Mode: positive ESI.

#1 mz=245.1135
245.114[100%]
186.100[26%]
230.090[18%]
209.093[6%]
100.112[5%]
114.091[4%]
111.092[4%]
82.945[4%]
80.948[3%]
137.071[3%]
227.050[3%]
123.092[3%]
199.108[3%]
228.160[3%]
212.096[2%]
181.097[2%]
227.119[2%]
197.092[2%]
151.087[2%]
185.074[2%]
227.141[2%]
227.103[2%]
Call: C10H17N2O5+; most likely C10H16N2O5 as [M+H]+. No structure assigned. Likely class: Carboxylic acids and derivatives. Eluted at 0.6 min.
Assigned peaks: m/z 100.112 C6H14N+ | m/z 111.092 C6H11N2+ | m/z 114.091 C6H12NO+ | m/z 123.092 C7H11N2+ | m/z 137.071 C7H9N2O+ | m/z 151.087 C8H11N2O+ (loss of C2H6O4) | m/z 181.097 C9H13N2O2+ (loss of CH2O2 + H2O) | m/z 197.092 C9H13N2O3+ (loss of CH4O2) | m/z 199.108 C9H15N2O3+ (loss of CH2O2) | m/z 209.093 C10H13N2O3+ (loss of 2 H2O) | m/z 227.103 C10H15N2O4+ (loss of H2O) | m/z 230.090 C9H14N2O5+• | m/z 245.114 precursor
Ranked candidates for C10H16N2O5 [M+H]+: Palythine, COC1=C(NCC(=O)O)CC(O)(CO)CC1=N 0.30 | not listed 0.70

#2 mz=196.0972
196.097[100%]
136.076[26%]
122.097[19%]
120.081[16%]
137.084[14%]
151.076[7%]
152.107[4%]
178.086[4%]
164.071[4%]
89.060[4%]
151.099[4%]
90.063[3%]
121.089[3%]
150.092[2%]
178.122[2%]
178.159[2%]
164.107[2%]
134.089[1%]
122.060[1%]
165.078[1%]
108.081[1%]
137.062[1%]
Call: Composition C10H14NO3+; not identified further. Eluted at 0.7 min.
Assigned peaks: m/z 89.060 C4H9O2+ | m/z 120.081 C8H10N+ (loss of C2H4O3) | m/z 121.089 C8H11N+• | m/z 122.060 C7H8NO+ (loss of C3H6O2) | m/z 122.097 C8H12N+ (loss of C2H2O3) | m/z 136.076 C8H10NO+ (loss of C2H4O2) | m/z 137.084 C8H11NO+• | m/z 150.092 C9H12NO+ (loss of CH2O2) | m/z 151.076 C9H11O2+ (loss of CH3NO) | m/z 151.099 C9H13NO+• | m/z 152.107 C9H14NO+ (loss of CO2) | m/z 164.071 C9H10NO2+ (loss of CH4O) | m/z 178.086 C10H12NO2+ (loss of H2O) | m/z 196.097 precursor

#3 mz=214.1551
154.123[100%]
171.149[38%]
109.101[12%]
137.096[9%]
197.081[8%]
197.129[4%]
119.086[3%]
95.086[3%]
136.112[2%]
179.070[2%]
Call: Composition C10H20N3O2+; not identified further. Eluted at 3.1 min.
Assigned peaks: m/z 109.101 C8H13+ | m/z 137.096 C9H13O+ (loss of CH7N3O) | m/z 154.123 C9H16NO+ (loss of CH4N2O) | m/z 171.149 C9H19N2O+ (loss of HNCO)

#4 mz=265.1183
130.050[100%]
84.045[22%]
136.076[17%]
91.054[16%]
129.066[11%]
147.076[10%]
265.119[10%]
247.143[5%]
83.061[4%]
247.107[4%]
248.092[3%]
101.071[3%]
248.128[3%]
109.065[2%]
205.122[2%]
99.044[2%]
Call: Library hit: Phenylacetylglutamine; C13H16N2O4; [M+H]+; NC(=O)CCC(NC(=O)Cc1ccccc1)C(=O)O. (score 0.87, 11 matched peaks). Eluted at 3.6 min.
Assigned peaks: m/z 83.061 C4H7N2+ | m/z 84.045 C4H6NO+ | m/z 91.054 C7H7+ benzyl/tropylium | m/z 101.071 C4H9N2O+ | m/z 129.066 C5H9N2O2+ | m/z 130.050 C5H8NO3+ (piece *C(CCC(N)=O)C(=O)O) | m/z 136.076 C8H10NO+ (piece *NC(=O)Cc1ccccc1) | m/z 147.076 C5H11N2O3+ (piece *NC(CCC(N)=O)C(=O)O) | m/z 247.107 C13H15N2O3+ (loss of H2O) | m/z 248.092 C13H14NO4+ (loss of NH3) | m/z 265.119 precursor

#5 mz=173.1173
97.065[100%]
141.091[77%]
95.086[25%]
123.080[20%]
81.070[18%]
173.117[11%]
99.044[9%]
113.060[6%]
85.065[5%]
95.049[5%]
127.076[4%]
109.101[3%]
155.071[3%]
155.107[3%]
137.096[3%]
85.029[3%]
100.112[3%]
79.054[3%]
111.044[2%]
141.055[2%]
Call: Composition C9H17O3+; not identified further. Eluted at 3.7 min.
Assigned peaks: m/z 81.070 C6H9+ (loss of C3H8O3) | m/z 85.065 C5H9O+ (loss of C4H8O2) | m/z 95.049 C6H7O+ (loss of C3H10O2) | m/z 95.086 C7H11+ (loss of C2H6O3) | m/z 97.065 C6H9O+ (loss of C3H8O2) | m/z 99.044 C5H7O2+ (loss of C4H10O) | m/z 113.060 C6H9O2+ (loss of C3H8O) | m/z 123.080 C8H11O+ (loss of CH6O2) | m/z 141.091 C8H13O2+ (loss of CH4O) | m/z 173.117 precursor

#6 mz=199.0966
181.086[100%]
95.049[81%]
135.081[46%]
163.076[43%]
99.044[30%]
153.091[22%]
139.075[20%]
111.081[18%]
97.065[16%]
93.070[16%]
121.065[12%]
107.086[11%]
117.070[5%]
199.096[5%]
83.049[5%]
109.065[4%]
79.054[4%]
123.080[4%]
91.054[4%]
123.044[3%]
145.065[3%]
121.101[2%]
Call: Level 3: related to the [M+H]+ ion of Loliolide, CC1(C)CC(O)CC2(C)OC(=O)C=C12, with +O -CH2 (+1.9793 Da). 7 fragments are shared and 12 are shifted. That gives C10H14O4 ([M+H]+). The link is tentative. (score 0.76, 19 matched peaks). Eluted at 4.0 min.
Assigned peaks: m/z 79.054 C6H7+ | m/z 83.049 C5H7O+ | m/z 91.054 C7H7+ | m/z 93.070 C7H9+ | m/z 95.049 C6H7O+ | m/z 97.065 C6H9O+ | m/z 99.044 C5H7O2+ | m/z 107.086 C8H11+ (loss of C2H4O4) | m/z 109.065 C7H9O+ (loss of C3H6O3) | m/z 111.081 C7H11O+ (loss of C3H4O3) | m/z 121.065 C8H9O+ (loss of C2H6O3) | m/z 123.044 C7H7O2+ (loss of C3H8O2) | m/z 123.080 C8H11O+ (loss of C2H4O3) | m/z 135.081 C9H11O+ (loss of CH2O2 + H2O) | m/z 139.075 C8H11O2+ (loss of C2H4O2) | m/z 145.065 C10H9O+ (loss of 3 H2O) | m/z 153.091 C9H13O2+ (loss of CH2O2) | m/z 163.076 C10H11O2+ (loss of 2 H2O) | m/z 181.086 C10H13O3+ (loss of H2O) | m/z 199.096 precursor

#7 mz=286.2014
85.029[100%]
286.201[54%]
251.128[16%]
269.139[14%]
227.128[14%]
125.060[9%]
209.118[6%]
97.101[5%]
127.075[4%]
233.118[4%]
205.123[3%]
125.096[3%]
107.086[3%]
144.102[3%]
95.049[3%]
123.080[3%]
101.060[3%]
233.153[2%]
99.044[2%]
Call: Level 3: CAR 8:1 | C15H27NO4 | [M+H]+. Eluted at 5.5 min.
Assigned peaks: m/z 85.029 C4H5O2+ | m/z 97.101 C7H13+ | m/z 125.060 C7H9O2+ | m/z 127.075 C7H11O2+ | m/z 209.118 C12H17O3+ (loss of C3H11NO) | m/z 227.128 C12H19O4+ (loss of C3H9N) | m/z 286.201 precursor

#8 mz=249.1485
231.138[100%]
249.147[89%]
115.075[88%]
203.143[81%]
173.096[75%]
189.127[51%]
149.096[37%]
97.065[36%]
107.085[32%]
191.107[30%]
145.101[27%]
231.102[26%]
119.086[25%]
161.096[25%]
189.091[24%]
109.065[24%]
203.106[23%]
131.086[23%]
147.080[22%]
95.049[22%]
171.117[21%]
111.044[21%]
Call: Unknown. Eluted at 5.7 min.

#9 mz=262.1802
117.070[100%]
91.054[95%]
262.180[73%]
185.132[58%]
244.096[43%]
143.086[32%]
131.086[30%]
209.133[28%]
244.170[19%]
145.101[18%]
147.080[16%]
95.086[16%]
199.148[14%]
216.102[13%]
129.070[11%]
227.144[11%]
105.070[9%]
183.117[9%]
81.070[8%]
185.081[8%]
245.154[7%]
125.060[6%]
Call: Composition C16H24NO2+; not identified further. Eluted at 5.8 min.
Assigned peaks: m/z 81.070 C6H9+ | m/z 91.054 C7H7+ | m/z 95.086 C7H11+ | m/z 105.070 C8H9+ | m/z 117.070 C9H9+ | m/z 125.060 C7H9O2+ | m/z 129.070 C10H9+ | m/z 131.086 C10H11+ | m/z 143.086 C11H11+ | m/z 145.101 C11H13+ | m/z 147.080 C10H11O+ | m/z 183.117 C14H15+ (loss of C2H9NO2) | m/z 185.132 C14H17+ (loss of C2H7NO2) | m/z 199.148 C15H19+ (loss of CH5NO2) | m/z 209.133 C16H17+ (loss of 2 H2O + NH3) | m/z 227.144 C16H19O+ (loss of H2O + NH3) | m/z 244.170 C16H22NO+ (loss of H2O) | m/z 245.154 C16H21O2+ (loss of NH3) | m/z 262.180 precursor

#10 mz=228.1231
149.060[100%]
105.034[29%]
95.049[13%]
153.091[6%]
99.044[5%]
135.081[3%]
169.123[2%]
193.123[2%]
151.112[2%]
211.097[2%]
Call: Composition C11H18NO4+; not identified further. Likely class: Benzene and substituted derivatives. Eluted at 5.9 min.
Assigned peaks: m/z 95.049 C6H7O+ | m/z 99.044 C5H7O2+ | m/z 105.034 C7H5O+ | m/z 149.060 C9H9O2+ (loss of C2H9NO2) | m/z 153.091 C9H13O2+ (loss of C2H5NO2)

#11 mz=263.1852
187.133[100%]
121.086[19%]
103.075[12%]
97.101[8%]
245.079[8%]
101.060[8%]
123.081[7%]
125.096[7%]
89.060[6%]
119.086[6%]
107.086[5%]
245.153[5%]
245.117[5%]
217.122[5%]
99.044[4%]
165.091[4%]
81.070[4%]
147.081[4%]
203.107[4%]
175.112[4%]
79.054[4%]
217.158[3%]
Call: C13H27O5+; most likely C13H26O5 as [M+H]+. No structure assigned. Likely class: Fatty Acyls. Eluted at 6.5 min.
Assigned peaks: m/z 89.060 C4H9O2+ | m/z 97.101 C7H13+ | m/z 99.044 C5H7O2+ | m/z 101.060 C5H9O2+ | m/z 103.075 C5H11O2+ | m/z 107.086 C8H11+ | m/z 119.086 C9H11+ | m/z 121.086 C5H13O3+ | m/z 123.081 C8H11O+ | m/z 125.096 C8H13O+ | m/z 187.133 C10H19O3+ (loss of C3H8O2)
Ranked candidates for C13H26O5 [M+H]+: COCCOCCOC(=O)CCCCCCCO (in silico) 0.17 | not listed 0.83

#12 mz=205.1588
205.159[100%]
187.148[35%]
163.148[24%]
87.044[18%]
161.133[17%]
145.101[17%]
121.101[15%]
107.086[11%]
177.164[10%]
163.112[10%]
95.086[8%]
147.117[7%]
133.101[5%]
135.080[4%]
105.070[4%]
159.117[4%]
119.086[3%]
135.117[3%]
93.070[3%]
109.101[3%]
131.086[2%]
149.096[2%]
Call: Composition C14H21O+; not identified further. Eluted at 7.4 min.
Assigned peaks: m/z 93.070 C7H9+ | m/z 95.086 C7H11+ | m/z 105.070 C8H9+ | m/z 107.086 C8H11+ (loss of C6H10O) | m/z 109.101 C8H13+ (loss of C6H8O) | m/z 119.086 C9H11+ (loss of C5H10O) | m/z 121.101 C9H13+ (loss of C5H8O) | m/z 131.086 C10H11+ (loss of C4H10O) | m/z 133.101 C10H13+ (loss of C4H8O) | m/z 135.080 C9H11O+ (loss of C5H10) | m/z 135.117 C10H15+ (loss of C4H6O) | m/z 145.101 C11H13+ (loss of C3H8O) | m/z 147.117 C11H15+ (loss of C3H6O) | m/z 149.096 C10H13O+ (loss of C4H8) | m/z 159.117 C12H15+ (loss of C2H6O) | m/z 161.133 C12H17+ (loss of C2H4O) | m/z 163.112 C11H15O+ (loss of C3H6) | m/z 163.148 C12H19+ (loss of C2H2O) | m/z 177.164 C13H21+ (loss of CO) | m/z 187.148 C14H19+ (loss of H2O) | m/z 205.159 precursor

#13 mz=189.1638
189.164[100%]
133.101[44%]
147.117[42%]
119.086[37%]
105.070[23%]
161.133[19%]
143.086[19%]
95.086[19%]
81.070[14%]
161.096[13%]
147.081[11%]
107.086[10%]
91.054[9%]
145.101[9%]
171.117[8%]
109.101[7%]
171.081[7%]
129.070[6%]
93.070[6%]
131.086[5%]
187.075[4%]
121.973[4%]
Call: Composition C14H21+; not identified further. Eluted at 8.3 min.
Assigned peaks: m/z 81.070 C6H9+ | m/z 91.054 C7H7+ (loss of C7H14) | m/z 93.070 C7H9+ (loss of C7H12) | m/z 95.086 C7H11+ (loss of C7H10) | m/z 105.070 C8H9+ (loss of C6H12) | m/z 107.086 C8H11+ (loss of C6H10) | m/z 109.101 C8H13+ (loss of C6H8) | m/z 119.086 C9H11+ (loss of C5H10) | m/z 131.086 C10H11+ (loss of C4H10) | m/z 133.101 C10H13+ (loss of C4H8) | m/z 145.101 C11H13+ (loss of C3H8) | m/z 147.117 C11H15+ (loss of C3H6) | m/z 161.133 C12H17+ (loss of C2H4) | m/z 189.164 precursor

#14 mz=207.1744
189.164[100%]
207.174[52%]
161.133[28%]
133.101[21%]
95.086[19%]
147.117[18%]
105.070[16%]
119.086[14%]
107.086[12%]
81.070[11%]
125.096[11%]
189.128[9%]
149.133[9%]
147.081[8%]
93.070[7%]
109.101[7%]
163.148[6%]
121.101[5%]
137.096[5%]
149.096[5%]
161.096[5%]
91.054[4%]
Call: Composition C14H23O+; not identified further. Eluted at 8.3 min.
Assigned peaks: m/z 81.070 C6H9+ | m/z 91.054 C7H7+ | m/z 93.070 C7H9+ | m/z 95.086 C7H11+ | m/z 105.070 C8H9+ | m/z 107.086 C8H11+ | m/z 109.101 C8H13+ (loss of C6H10O) | m/z 119.086 C9H11+ (loss of C5H12O) | m/z 121.101 C9H13+ (loss of C5H10O) | m/z 125.096 C8H13O+ (loss of C6H10) | m/z 133.101 C10H13+ (loss of C4H10O) | m/z 137.096 C9H13O+ (loss of C5H10) | m/z 147.117 C11H15+ (loss of C3H8O) | m/z 149.096 C10H13O+ (loss of C4H10) | m/z 149.133 C11H17+ (loss of C3H6O) | m/z 161.133 C12H17+ (loss of C2H6O) | m/z 163.148 C12H19+ (loss of C2H4O) | m/z 189.164 C14H21+ (loss of H2O) | m/z 207.174 precursor

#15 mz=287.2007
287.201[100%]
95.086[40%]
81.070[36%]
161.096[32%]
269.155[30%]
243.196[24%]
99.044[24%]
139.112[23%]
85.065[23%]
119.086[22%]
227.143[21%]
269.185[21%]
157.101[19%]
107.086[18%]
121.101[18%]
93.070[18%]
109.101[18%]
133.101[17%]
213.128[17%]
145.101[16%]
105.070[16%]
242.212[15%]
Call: Composition C19H27O2+; not identified further. Eluted at 8.6 min.
Assigned peaks: m/z 81.070 C6H9+ | m/z 85.065 C5H9O+ | m/z 93.070 C7H9+ | m/z 95.086 C7H11+ | m/z 99.044 C5H7O2+ | m/z 105.070 C8H9+ | m/z 107.086 C8H11+ | m/z 109.101 C8H13+ | m/z 119.086 C9H11+ | m/z 121.101 C9H13+ | m/z 133.101 C10H13+ | m/z 139.112 C9H15O+ | m/z 145.101 C11H13+ | m/z 157.101 C12H13+ | m/z 161.096 C11H13O+ | m/z 213.128 C15H17O+ (loss of C4H10O) | m/z 227.143 C16H19O+ (loss of C3H8O) | m/z 287.201 precursor

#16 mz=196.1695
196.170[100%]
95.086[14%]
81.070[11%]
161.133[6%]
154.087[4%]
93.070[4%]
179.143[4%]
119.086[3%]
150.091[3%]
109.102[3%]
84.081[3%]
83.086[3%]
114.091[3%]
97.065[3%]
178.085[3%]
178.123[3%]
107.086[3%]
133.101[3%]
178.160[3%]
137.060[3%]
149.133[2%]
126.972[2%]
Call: Composition C12H22NO+; not identified further. Eluted at 8.7 min.
Assigned peaks: m/z 81.070 C6H9+ | m/z 83.086 C6H11+ | m/z 84.081 C5H10N+ | m/z 93.070 C7H9+ | m/z 95.086 C7H11+ | m/z 97.065 C6H9O+ (loss of C6H13N) | m/z 107.086 C8H11+ (loss of C4H11NO) | m/z 109.102 C8H13+ (loss of C4H9NO) | m/z 114.091 C6H12NO+ (loss of C6H10) | m/z 119.086 C9H11+ (loss of C3H11NO) | m/z 133.101 C10H13+ (loss of C2H9NO) | m/z 149.133 C11H17+ (loss of CH5NO) | m/z 161.133 C12H17+ (loss of H2O + NH3) | m/z 178.160 C12H20N+ (loss of H2O) | m/z 179.143 C12H19O+ (loss of NH3) | m/z 196.170 precursor

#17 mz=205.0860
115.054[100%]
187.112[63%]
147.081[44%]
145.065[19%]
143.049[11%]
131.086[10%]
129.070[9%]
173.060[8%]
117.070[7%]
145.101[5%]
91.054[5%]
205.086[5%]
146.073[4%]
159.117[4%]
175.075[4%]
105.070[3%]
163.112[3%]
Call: Composition C12H13O3+; not identified further. Eluted at 8.8 min.
Assigned peaks: m/z 91.054 C7H7+ | m/z 115.054 C9H7+ (loss of C3H6O3) | m/z 117.070 C9H9+ (loss of C3H4O3) | m/z 129.070 C10H9+ (loss of C2H4O3) | m/z 131.086 C10H11+ (loss of C2H2O3) | m/z 143.049 C10H7O+ (loss of C2H6O2) | m/z 145.065 C10H9O+ (loss of C2H4O2) | m/z 147.081 C10H11O+ (loss of C2H2O2) | m/z 173.060 C11H9O2+ (loss of CH4O) | m/z 205.086 precursor

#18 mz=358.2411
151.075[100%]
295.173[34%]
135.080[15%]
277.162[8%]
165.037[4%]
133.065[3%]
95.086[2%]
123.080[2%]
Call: Best formula C19H35NO3S as [M+H]+; not identified further. Eluted at 9.4 min.
Assigned peaks: m/z 135.080 C9H11O+ | m/z 151.075 C9H11O2+ | m/z 165.037 C9H9OS+ | m/z 277.162 C17H25OS+ (loss of C2H11NO2) | m/z 295.173 C17H27O2S+ (loss of C2H9NO)

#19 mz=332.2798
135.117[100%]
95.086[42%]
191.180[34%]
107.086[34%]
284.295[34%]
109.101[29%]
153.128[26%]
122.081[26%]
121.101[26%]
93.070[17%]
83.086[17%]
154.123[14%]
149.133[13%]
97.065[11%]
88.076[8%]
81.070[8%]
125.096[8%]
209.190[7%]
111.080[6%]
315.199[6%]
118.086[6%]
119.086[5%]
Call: Composition C18H38NO4+; not identified further. Eluted at 9.7 min.
Assigned peaks: m/z 81.070 C6H9+ | m/z 83.086 C6H11+ | m/z 93.070 C7H9+ | m/z 95.086 C7H11+ | m/z 97.065 C6H9O+ | m/z 107.086 C8H11+ | m/z 109.101 C8H13+ | m/z 111.080 C7H11O+ | m/z 119.086 C9H11+ | m/z 121.101 C9H13+ | m/z 125.096 C8H13O+ | m/z 135.117 C10H15+ | m/z 149.133 C11H17+ | m/z 153.128 C10H17O+ | m/z 154.123 C9H16NO+

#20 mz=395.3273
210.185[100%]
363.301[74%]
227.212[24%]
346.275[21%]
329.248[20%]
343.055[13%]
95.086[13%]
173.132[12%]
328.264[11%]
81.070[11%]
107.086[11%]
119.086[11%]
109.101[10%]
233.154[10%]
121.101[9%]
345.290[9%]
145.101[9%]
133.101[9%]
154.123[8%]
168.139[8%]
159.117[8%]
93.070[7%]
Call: C23H43N2O3+; most likely C23H42N2O3 as [M+H]+. No structure assigned. Eluted at 9.7 min.
Assigned peaks: m/z 81.070 C6H9+ | m/z 93.070 C7H9+ | m/z 95.086 C7H11+ | m/z 107.086 C8H11+ | m/z 109.101 C8H13+ | m/z 119.086 C9H11+ | m/z 121.101 C9H13+ | m/z 133.101 C10H13+ | m/z 145.101 C11H13+ | m/z 154.123 C9H16NO+ | m/z 159.117 C12H15+ | m/z 168.139 C10H18NO+ | m/z 173.132 C13H17+ | m/z 210.185 C13H24NO+ | m/z 227.212 C13H27N2O+ | m/z 328.264 C22H34NO+ (loss of CH9NO2) | m/z 345.290 C22H37N2O+ (loss of CH6O2) | m/z 346.275 C22H36NO2+ (loss of CH7NO) | m/z 363.301 C22H39N2O2+ (loss of CH4O)

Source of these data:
Source given for the study: environmental samples
MS platform: Q Exactive
Study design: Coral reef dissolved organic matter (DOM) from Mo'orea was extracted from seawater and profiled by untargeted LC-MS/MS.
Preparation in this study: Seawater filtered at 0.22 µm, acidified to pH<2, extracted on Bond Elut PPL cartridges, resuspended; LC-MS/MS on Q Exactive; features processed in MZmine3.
Method: Q Exactive LC-MS/MS, PPL extract
Setting: coral reef, Mo'orea
Material: seawater DOM (PPL extract)
Dataset: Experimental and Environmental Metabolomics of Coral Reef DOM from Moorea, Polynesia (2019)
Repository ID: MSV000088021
